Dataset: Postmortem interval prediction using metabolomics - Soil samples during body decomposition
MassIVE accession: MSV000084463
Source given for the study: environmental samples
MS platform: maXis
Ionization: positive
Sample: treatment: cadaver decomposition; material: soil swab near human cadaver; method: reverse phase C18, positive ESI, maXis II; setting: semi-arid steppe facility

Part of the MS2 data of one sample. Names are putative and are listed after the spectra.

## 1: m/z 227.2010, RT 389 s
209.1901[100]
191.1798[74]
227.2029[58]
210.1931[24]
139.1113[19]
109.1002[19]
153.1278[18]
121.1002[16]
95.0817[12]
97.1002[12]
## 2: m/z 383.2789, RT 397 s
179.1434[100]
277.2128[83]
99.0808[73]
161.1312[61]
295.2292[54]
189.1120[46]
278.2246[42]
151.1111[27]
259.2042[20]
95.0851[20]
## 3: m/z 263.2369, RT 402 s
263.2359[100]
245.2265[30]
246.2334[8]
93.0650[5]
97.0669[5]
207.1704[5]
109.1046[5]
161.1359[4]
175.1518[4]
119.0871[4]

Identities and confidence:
1 (227.2010): Ion C14H27O2+, likely [M+H]+ of C14H26O2; structure open. Estimated probability 0.93.
Peaks: 227.2029 = C14H27O2+ precursor; 209.1901 = C14H25O+ (loss of H2O); 191.1798 = C14H23+ (loss of 2 H2O); 153.1278 = C10H17O+ (loss of C4H10O); 139.1113 = C9H15O+ (loss of C5H12O); 121.1002 = C9H13+ (loss of C5H14O2); 109.1002 = C8H13+ (loss of C6H14O2); 97.1002 = C7H13+ (loss of C7H14O2)
2 (383.2789): Ion formula C22H39O5+; adduct and structure open. Estimated probability 0.92.
Peaks: 295.2292 = C18H31O3+ (loss of C4H8O2); 277.2128 = C18H29O2+ (loss of C4H10O3); 189.1120 = C9H17O4+ (loss of C13H22O); 179.1434 = C12H19O+; 161.1312 = C12H17+; 151.1111 = C10H15O+; 99.0808 = C6H11O+; 95.0851 = C7H11+
3 (263.2369): Ion formula C18H31O+; adduct and structure open. Estimated probability 0.95.
Peaks: 263.2359 = C18H31O+ precursor; 245.2265 = C18H29+ (loss of H2O); 119.0871 = C9H11+ (loss of C9H20O)
